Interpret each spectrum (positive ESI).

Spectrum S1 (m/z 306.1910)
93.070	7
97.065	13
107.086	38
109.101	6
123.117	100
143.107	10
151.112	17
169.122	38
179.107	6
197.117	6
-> Best ion formula, uncertain: C14H28NO6+. Eluted at 2.2 min.
Annotated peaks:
- 93.070 C7H9+
- 97.065 C6H9O+
- 107.086 C8H11+ loss of C6H17NO6
- 109.101 C8H13+ loss of C6H15NO6
- 123.117 C9H15+ loss of C5H13NO6
- 143.107 C8H15O2+ loss of C6H13NO4
- 151.112 C10H15O+ loss of C4H13NO5
- 169.122 C10H17O2+ loss of C4H11NO4
- 179.107 C11H15O2+ loss of C3H13NO4
- 197.117 C11H17O3+ loss of C3H11NO3

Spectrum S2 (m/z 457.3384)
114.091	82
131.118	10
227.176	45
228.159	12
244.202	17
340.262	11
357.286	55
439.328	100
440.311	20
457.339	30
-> Ion C23H45N4O5+, likely [M+H]+ of C23H44N4O5; structure open. Eluted at 2.2 min.
Annotated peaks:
- 114.091 C6H12NO+
- 131.118 C6H15N2O+
- 227.176 C12H23N2O2+
- 228.159 C12H22NO3+
- 244.202 C12H26N3O2+
- 357.286 C18H37N4O3+ loss of C5H8O2
- 439.328 C23H43N4O4+ loss of H2O
- 440.311 C23H42N3O5+ loss of NH3
- 457.339 C23H45N4O5+ (precursor)

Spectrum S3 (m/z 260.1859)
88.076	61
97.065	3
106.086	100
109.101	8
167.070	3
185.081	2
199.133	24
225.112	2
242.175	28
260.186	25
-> Ion formula C13H26NO4+; adduct and structure open. Class: Fatty Acyls. Eluted at 2.3 min.
Annotated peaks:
- 88.076 C4H10NO+ loss of C9H16O3
- 106.086 C4H12NO2+ loss of C9H14O2
- 109.101 C8H13+ loss of C5H13NO4
- 199.133 C11H19O3+ loss of C2H7NO
- 242.175 C13H24NO3+ loss of H2O
- 260.186 C13H26NO4+ (precursor)

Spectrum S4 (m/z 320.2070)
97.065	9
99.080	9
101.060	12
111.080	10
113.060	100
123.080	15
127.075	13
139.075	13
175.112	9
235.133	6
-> Ion formula C15H30NO6+; adduct and structure open. Eluted at 2.4 min.
Annotated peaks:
- 97.065 C6H9O+
- 99.080 C6H11O+
- 101.060 C5H9O2+
- 111.080 C7H11O+
- 113.060 C6H9O2+
- 123.080 C8H11O+ loss of C7H19NO5
- 127.075 C7H11O2+ loss of C8H19NO4
- 139.075 C8H11O2+ loss of C7H19NO4
- 175.112 C12H15O+ loss of C3H15NO5
- 235.133 C14H19O3+ loss of CH11NO3

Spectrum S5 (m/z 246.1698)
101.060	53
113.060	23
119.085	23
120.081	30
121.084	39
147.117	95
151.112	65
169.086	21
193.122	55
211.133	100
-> Ion formula C12H24NO4+; adduct and structure open. Eluted at 2.4 min.
Annotated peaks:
- 101.060 C5H9O2+ loss of C7H15NO2
- 113.060 C6H9O2+ loss of C6H15NO2
- 119.085 C9H11+ loss of C3H13NO4
- 147.117 C11H15+ loss of CH9NO4
- 151.112 C10H15O+ loss of C2H9NO3
- 169.086 C9H13O3+ loss of C3H11NO
- 193.122 C12H17O2+ loss of 2 H2O + NH3
- 211.133 C12H19O3+ loss of H2O + NH3

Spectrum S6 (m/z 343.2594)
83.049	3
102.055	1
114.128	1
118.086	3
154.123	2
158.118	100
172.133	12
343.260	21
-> Best formula C18H34N2O4 as [M+H]+; not identified further. Eluted at 2.4 min.
Annotated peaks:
- 158.118 C8H16NO2+ loss of C10H19NO2
- 172.133 C9H18NO2+ loss of C9H17NO2
- 343.260 C18H35N2O4+ (precursor)

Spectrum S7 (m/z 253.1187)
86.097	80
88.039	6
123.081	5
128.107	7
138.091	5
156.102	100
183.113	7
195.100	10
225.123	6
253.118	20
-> Ion formula C12H17N2O4+; adduct and structure open. Eluted at 2.4 min.
Annotated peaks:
- 86.097 C5H12N+ loss of C7H5NO4
- 88.039 C3H6NO2+ loss of C9H11NO2
- 123.081 C8H11O+ loss of C4H6N2O3
- 128.107 C7H14NO+ loss of C5H3NO3
- 138.091 C8H12NO+ loss of C4H5NO3
- 156.102 C8H14NO2+ loss of C4H3NO2
- 183.113 C9H15N2O2+ loss of C3H2O2
- 225.123 C11H17N2O3+ loss of CO
- 253.118 C12H17N2O4+ (precursor)

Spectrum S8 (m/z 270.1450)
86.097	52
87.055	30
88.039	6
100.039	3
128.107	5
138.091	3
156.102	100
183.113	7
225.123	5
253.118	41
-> Ion formula C12H20N3O4+; adduct and structure open. Class: Carboxylic acids and derivatives. Eluted at 2.5 min.
Annotated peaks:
- 86.097 C5H12N+ loss of C7H8N2O4
- 87.055 C3H7N2O+ loss of C9H13NO3
- 88.039 C3H6NO2+ loss of C9H14N2O2
- 128.107 C7H14NO+ loss of C5H6N2O3
- 156.102 C8H14NO2+ loss of C4H6N2O2
- 183.113 C9H15N2O2+ loss of C3H5NO2
- 225.123 C11H17N2O3+ loss of CH3NO
- 253.118 C12H17N2O4+ loss of NH3

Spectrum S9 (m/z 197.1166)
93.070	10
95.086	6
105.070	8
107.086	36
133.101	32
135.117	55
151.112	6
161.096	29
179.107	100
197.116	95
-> Level 2: Loliolide | C11H16O3 | [M+H]+ | CC1(C)CC(O)CC2(C)OC(=O)C=C12. Eluted at 2.5 min.
Annotated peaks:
- 93.070 C7H9+ loss of C4H8O3
- 95.086 C7H11+ loss of C4H6O3
- 105.070 C8H9+ loss of C3H8O3
- 107.086 C8H11+ loss of C3H6O3
- 133.101 C10H13+ loss of CH2O2 + H2O
- 135.117 C10H15+ loss of CH2O3
- 151.112 C10H15O+ loss of CH2O2
- 161.096 C11H13O+ loss of 2 H2O
- 179.107 C11H15O2+ loss of H2O
- 197.116 C11H17O3+ (precursor)

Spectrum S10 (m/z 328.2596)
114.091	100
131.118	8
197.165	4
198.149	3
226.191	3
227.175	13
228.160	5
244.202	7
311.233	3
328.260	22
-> Ion C17H34N3O3+, likely [M+H]+ of C17H33N3O3; structure open. Class: Fatty Acyls. Eluted at 2.5 min.
Chance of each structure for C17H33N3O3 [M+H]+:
- 0.15 CCCCC(=O)NCCCCCC(=O)NCCCCCC(N)=O (in silico)
- 0.85 other
Annotated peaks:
- 114.091 C6H12NO+
- 131.118 C6H15N2O+ loss of C11H19NO2
- 227.175 C12H23N2O2+ loss of C5H11NO
- 228.160 C12H22NO3+ loss of C5H12N2
- 244.202 C12H26N3O2+ loss of C5H8O
- 328.260 C17H34N3O3+ (precursor)

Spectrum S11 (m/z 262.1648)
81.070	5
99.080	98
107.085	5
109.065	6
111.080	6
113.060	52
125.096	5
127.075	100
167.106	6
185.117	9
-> Ion formula C12H24NO5+; adduct and structure open. Eluted at 2.6 min.
Annotated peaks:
- 81.070 C6H9+ loss of C6H15NO5
- 99.080 C6H11O+ loss of C6H13NO4
- 107.085 C8H11+ loss of C4H13NO5
- 109.065 C7H9O+ loss of C5H15NO4
- 111.080 C7H11O+ loss of C5H13NO4
- 113.060 C6H9O2+ loss of C6H15NO3
- 125.096 C8H13O+ loss of C4H11NO4
- 127.075 C7H11O2+ loss of C5H13NO3
- 167.106 C10H15O2+ loss of C2H9NO3
- 185.117 C10H17O3+ loss of C2H7NO2

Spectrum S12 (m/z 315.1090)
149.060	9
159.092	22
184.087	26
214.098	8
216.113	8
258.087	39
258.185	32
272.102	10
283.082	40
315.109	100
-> Ion C15H15N4O4+, likely [M+H]+ of C15H14N4O4; structure open. Eluted at 2.6 min.
Annotated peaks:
- 149.060 C9H9O2+ loss of C6H6N4O2
- 159.092 C10H11N2+ loss of C5H4N2O4
- 184.087 C11H10N3+ loss of C4H5NO4
- 214.098 C12H12N3O+ loss of C3H3NO3
- 216.113 C12H14N3O+ loss of C3HNO3
- 258.087 C13H12N3O3+ loss of C2H3NO
- 283.082 C14H11N4O3+ loss of CH4O
- 315.109 C15H15N4O4+ (precursor)

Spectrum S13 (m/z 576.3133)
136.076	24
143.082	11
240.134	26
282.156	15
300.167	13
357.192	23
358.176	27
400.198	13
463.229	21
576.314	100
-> Ion C27H42N7O7+, likely [M+H]+ of C27H41N7O7; structure open. Eluted at 2.7 min.
Annotated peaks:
- 136.076 C8H10NO+
- 143.082 C6H11N2O2+
- 240.134 C11H18N3O3+
- 282.156 C12H20N5O3+
- 300.167 C12H22N5O4+
- 358.176 C19H24N3O4+
- 400.198 C20H26N5O4+ loss of C7H16N2O3
- 463.229 C21H31N6O6+ loss of C6H11NO
- 576.314 C27H42N7O7+ (precursor)

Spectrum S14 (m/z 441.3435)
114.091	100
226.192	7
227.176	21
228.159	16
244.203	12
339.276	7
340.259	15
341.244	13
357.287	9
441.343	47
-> Best ion formula, uncertain: C23H45N4O4+. Eluted at 2.8 min.
Annotated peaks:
- 114.091 C6H12NO+
- 226.192 C12H24N3O+
- 227.176 C12H23N2O2+
- 228.159 C12H22NO3+
- 339.276 C18H35N4O2+ loss of C5H10O2
- 340.259 C18H34N3O3+ loss of C5H11NO
- 341.244 C18H33N2O4+ loss of C5H12N2
- 357.287 C18H37N4O3+ loss of C5H8O
- 441.343 C23H45N4O4+ (precursor)

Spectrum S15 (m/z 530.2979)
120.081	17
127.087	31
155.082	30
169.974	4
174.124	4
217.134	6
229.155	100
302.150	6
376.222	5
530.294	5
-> Ion C27H40N5O6+, likely [M+H]+ of C27H39N5O6; structure open. Eluted at 2.8 min.
Chance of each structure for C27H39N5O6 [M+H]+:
- 0.49 CCC(C)C(NC(=O)C1CCCN1C(=O)C(Cc1ccccc1)NC(=O)C1CCCN1C(=O)CN)C(=O)O
- 0.21 CC(C)CC(NC(=O)C1CCCN1C(=O)C(Cc1ccccc1)NC(=O)C1CCCN1C(=O)CN)C(=O)O
- 0.30 other
Annotated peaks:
- 120.081 C8H10N+
- 127.087 C6H11N2O+
- 155.082 C7H11N2O2+
- 217.134 C13H17N2O+
- 229.155 C11H21N2O3+
- 302.150 C16H20N3O3+
- 376.222 C20H30N3O4+ loss of C7H10N2O2
- 530.294 C27H40N5O6+ (precursor)

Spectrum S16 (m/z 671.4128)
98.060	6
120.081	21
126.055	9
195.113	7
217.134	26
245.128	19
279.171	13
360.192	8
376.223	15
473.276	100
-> Ion C35H55N6O7+, likely [M+H]+ of C35H54N6O7; structure open. Eluted at 3.1 min.
Chance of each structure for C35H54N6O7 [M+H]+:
- 0.47 CC(C)CC(NC(=O)C(Cc1ccccc1)NC(=O)C1CCCN1C(=O)C1CCCN1C(=O)C(NC(=O)C(N)C(C)C)C(C)C)C(=O)O
- 0.03 CCC(C)C(NC(=O)C(Cc1ccccc1)NC(=O)C1CCCN1C(=O)C1CCCN1C(=O)C(NC(=O)C(N)C(C)C)C(C)C)C(=O)O (in silico)
- 0.50 other
Annotated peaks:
- 98.060 C5H8NO+
- 120.081 C8H10N+
- 126.055 C6H8NO2+
- 195.113 C10H15N2O2+
- 217.134 C13H17N2O+
- 245.128 C14H17N2O2+
- 279.171 C15H23N2O3+
- 360.192 C19H26N3O4+
- 376.223 C20H30N3O4+
- 473.276 C25H37N4O5+ loss of C10H18N2O2

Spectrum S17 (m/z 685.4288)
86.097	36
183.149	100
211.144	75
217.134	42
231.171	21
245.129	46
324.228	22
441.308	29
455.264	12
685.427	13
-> Ion C36H57N6O7+, likely [M+H]+ of C36H56N6O7; structure open. Eluted at 3.3 min.
Chance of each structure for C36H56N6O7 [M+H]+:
- 0.30 CCC(C)C(NC(=O)C(NC(=O)C1CCCN1C(=O)C(Cc1ccccc1)NC(=O)C1CCCN1)C(C)CC)C(=O)NC(C(=O)O)C(C)C
- 0.70 other
Annotated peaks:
- 86.097 C5H12N+
- 183.149 C10H19N2O+
- 211.144 C11H19N2O2+
- 217.134 C13H17N2O+
- 231.171 C11H23N2O3+
- 245.129 C14H17N2O2+
- 324.228 C17H30N3O3+
- 441.308 C22H41N4O5+
- 455.264 C25H35N4O4+
- 685.427 C36H57N6O7+ (precursor)

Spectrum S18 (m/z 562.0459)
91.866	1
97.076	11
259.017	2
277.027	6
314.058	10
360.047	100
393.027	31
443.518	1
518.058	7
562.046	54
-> Unassigned. Eluted at 3.5 min.

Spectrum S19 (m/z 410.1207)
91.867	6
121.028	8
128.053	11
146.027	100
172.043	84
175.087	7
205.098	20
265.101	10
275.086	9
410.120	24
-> Ion C18H24N3O4S2+, likely [M+H]+ of C18H23N3O4S2; structure open. Class: Carboxylic acids and derivatives. Eluted at 3.5 min.
Annotated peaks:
- 121.028 C7H5O2+
- 128.053 C6H10NS+
- 146.027 C5H8NO2S+
- 172.043 C7H10NO2S+
- 175.087 C10H11N2O+
- 205.098 C11H13N2O2+
- 265.101 C13H17N2O2S+ loss of C5H7NO2S
- 410.120 C18H24N3O4S2+ (precursor)

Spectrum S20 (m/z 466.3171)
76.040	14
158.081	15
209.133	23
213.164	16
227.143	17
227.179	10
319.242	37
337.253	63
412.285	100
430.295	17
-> glycocholic acid, C26H43NO6, [M+H]+, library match (level 2). SMILES CC(CCC(=O)NCC(=O)O)C1CCC2C3C(O)CC4CC(O)CCC4(C)C3CC(O)C12C. Eluted at 3.8 min.
Annotated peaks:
- 76.040 C2H6NO2+
- 158.081 C7H12NO3+ (piece *C(C)CCC(=O)NCC(=O)O)
- 209.133 C16H17+
- 213.164 C16H21+
- 227.143 C16H19O+
- 227.179 C17H23+
- 319.242 C24H31+ loss of C2H13NO6
- 337.253 C24H33O+ loss of C2H11NO5
- 412.285 C26H38NO3+ loss of 3 H2O
- 430.295 C26H40NO4+ loss of 2 H2O

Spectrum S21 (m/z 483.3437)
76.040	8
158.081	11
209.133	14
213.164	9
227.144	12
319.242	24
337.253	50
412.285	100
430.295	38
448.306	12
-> Formula C26H43NO6, ion [M+NH4]+. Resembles glycocholic acid (CC(CCC(=O)NCC(=O)O)C1CCC2C3C(O)CC4CC(O)CCC4(C)C3CC(O)C12C) but not peak for peak; possibly an isomer. Eluted at 3.8 min.
Annotated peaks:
- 76.040 C2H6NO2+
- 158.081 C7H12NO3+
- 209.133 C16H17+
- 213.164 C16H21+
- 227.144 C16H19O+
- 319.242 C24H31+ loss of C2H16N2O6
- 337.253 C24H33O+ loss of C2H14N2O5
- 412.285 C26H38NO3+ loss of H9NO3
- 430.295 C26H40NO4+ loss of 2 H2O + NH3

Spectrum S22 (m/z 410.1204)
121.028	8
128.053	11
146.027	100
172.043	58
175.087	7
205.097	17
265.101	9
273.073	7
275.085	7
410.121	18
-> Ion C18H24N3O4S2+, likely [M+H]+ of C18H23N3O4S2; structure open. Eluted at 4.3 min.
Annotated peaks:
- 121.028 C7H5O2+
- 128.053 C6H10NS+
- 146.027 C5H8NO2S+
- 172.043 C7H10NO2S+
- 175.087 C10H11N2O+
- 205.097 C11H13N2O2+
- 265.101 C13H17N2O2S+ loss of C5H7NO2S
- 273.073 C11H17N2O2S2+ loss of C7H7NO2
- 275.085 C14H15N2O2S+ loss of C4H9NO2S
- 410.121 C18H24N3O4S2+ (precursor)

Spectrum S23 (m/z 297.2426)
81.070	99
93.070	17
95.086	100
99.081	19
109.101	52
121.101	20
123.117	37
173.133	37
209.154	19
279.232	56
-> Ion formula C18H33O3+; adduct and structure open. Eluted at 4.5 min.
Annotated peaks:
- 81.070 C6H9+
- 93.070 C7H9+
- 95.086 C7H11+
- 99.081 C6H11O+ loss of C12H22O2
- 109.101 C8H13+ loss of C10H20O3
- 121.101 C9H13+ loss of C9H20O3
- 123.117 C9H15+ loss of C9H18O3
- 209.154 C13H21O2+ loss of C5H12O
- 279.232 C18H31O2+ loss of H2O

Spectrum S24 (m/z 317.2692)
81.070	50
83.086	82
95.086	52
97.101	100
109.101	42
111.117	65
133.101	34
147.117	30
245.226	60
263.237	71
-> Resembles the [M+H]+ spectrum of 8-hydroxy-8-(3-octyloxiran-2-yl)octanoic acid (CCCCCCCCC1OC1C(O)CCCCCCC(=O)O, m/z 315.2530); the precursor differs by +H2. So [M+H]+ of C18H36O4. The link is tentative. Eluted at 4.5 min.
Annotated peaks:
- 81.070 C6H9+
- 83.086 C6H11+
- 95.086 C7H11+
- 97.101 C7H13+
- 109.101 C8H13+
- 111.117 C8H15+
- 133.101 C10H13+ loss of C8H24O4
- 147.117 C11H15+ loss of C7H22O4
- 245.226 C18H29+ loss of H8O4
- 263.237 C18H31O+ loss of 3 H2O

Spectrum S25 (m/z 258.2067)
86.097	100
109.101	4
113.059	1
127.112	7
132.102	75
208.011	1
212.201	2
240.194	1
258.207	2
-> Ion C14H28NO3+, likely [M+H]+ of C14H27NO3; structure open. Eluted at 4.6 min.
Chance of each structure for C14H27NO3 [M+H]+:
- 0.14 Leu-C8:0, CCCCCCCC(=O)NC(CC(C)C)C(=O)O
- 0.06 3-methyl-2-(octanoylamino)pentanoic acid, CCCCCCCC(=O)NC(C(=O)O)C(C)CC (in silico)
- 0.80 other
Annotated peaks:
- 86.097 C5H12N+ loss of C9H16O3
- 109.101 C8H13+ loss of C6H15NO3
- 127.112 C8H15O+ loss of C6H13NO2
- 132.102 C6H14NO2+ loss of C8H14O
- 258.207 C14H28NO3+ (precursor)

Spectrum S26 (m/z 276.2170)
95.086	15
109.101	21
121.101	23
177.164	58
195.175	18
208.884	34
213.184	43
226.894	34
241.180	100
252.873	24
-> Ion C14H30NO4+, likely [M+NH4]+ of C14H26O4; structure open. Eluted at 4.6 min.
Chance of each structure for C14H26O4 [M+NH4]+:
- 0.30 Tetradecanedioic acid, O=C(O)CCCCCCCCCCCCC(=O)O
- 0.70 other
Annotated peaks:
- 95.086 C7H11+ loss of C7H19NO4
- 109.101 C8H13+ loss of C6H17NO4
- 121.101 C9H13+ loss of C5H17NO4
- 177.164 C13H21+ loss of CH9NO4
- 195.175 C13H23O+ loss of CH7NO3
- 213.184 C13H25O2+ loss of CH5NO2
- 241.180 C14H25O3+ loss of H2O + NH3

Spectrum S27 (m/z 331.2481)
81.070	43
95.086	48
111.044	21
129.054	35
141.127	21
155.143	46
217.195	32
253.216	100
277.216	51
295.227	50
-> Ion C18H35O5+, likely [M+H]+ of C18H34O5; structure open. Eluted at 4.6 min.
Annotated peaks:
- 81.070 C6H9+
- 95.086 C7H11+
- 111.044 C6H7O2+
- 129.054 C6H9O3+
- 141.127 C9H17O+ loss of C9H18O4
- 155.143 C10H19O+ loss of C8H16O4
- 217.195 C16H25+ loss of C2H10O5
- 253.216 C16H29O2+ loss of C2H6O3
- 277.216 C18H29O2+ loss of 3 H2O
- 295.227 C18H31O3+ loss of 2 H2O

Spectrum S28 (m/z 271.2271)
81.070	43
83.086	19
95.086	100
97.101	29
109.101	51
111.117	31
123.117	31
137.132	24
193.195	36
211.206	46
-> Ion C16H31O3+, likely [M+H]+ of C16H30O3; structure open. Eluted at 4.7 min.
Annotated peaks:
- 81.070 C6H9+ loss of C10H22O3
- 83.086 C6H11+ loss of C10H20O3
- 95.086 C7H11+ loss of C9H20O3
- 97.101 C7H13+ loss of C9H18O3
- 109.101 C8H13+ loss of C8H18O3
- 111.117 C8H15+ loss of C8H16O3
- 123.117 C9H15+ loss of C7H16O3
- 137.132 C10H17+ loss of C6H14O3
- 193.195 C14H25+ loss of C2H6O3
- 211.206 C14H27O+ loss of C2H4O2

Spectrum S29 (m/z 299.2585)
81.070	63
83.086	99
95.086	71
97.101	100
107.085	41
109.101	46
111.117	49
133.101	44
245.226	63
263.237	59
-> Ion formula C18H35O3+; adduct and structure open. Eluted at 4.7 min.
Annotated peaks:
- 81.070 C6H9+
- 83.086 C6H11+
- 95.086 C7H11+
- 97.101 C7H13+
- 107.085 C8H11+ loss of C10H24O3
- 109.101 C8H13+ loss of C10H22O3
- 111.117 C8H15+ loss of C10H20O3
- 133.101 C10H13+ loss of C8H22O3
- 245.226 C18H29+ loss of 3 H2O
- 263.237 C18H31O+ loss of 2 H2O

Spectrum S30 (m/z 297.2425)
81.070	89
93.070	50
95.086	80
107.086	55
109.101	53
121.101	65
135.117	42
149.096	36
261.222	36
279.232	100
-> Ion formula C18H33O3+; adduct and structure open. Eluted at 4.8 min.
Annotated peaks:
- 81.070 C6H9+
- 93.070 C7H9+
- 95.086 C7H11+
- 107.086 C8H11+ loss of C10H22O3
- 109.101 C8H13+ loss of C10H20O3
- 121.101 C9H13+ loss of C9H20O3
- 135.117 C10H15+ loss of C8H18O3
- 149.096 C10H13O+ loss of C8H20O2
- 261.222 C18H29O+ loss of 2 H2O
- 279.232 C18H31O2+ loss of H2O

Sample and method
Species: Pseudomonas psychrophila
Instrument: Q Exactive
Preparation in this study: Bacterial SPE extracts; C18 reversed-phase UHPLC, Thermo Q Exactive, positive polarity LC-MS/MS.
This injection: method: C18 RP, positive, Q Exactive; dose: 3 mM; treatment: 3 mM iron added
Title: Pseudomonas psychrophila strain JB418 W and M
Keywords: bacteria, cheese culture
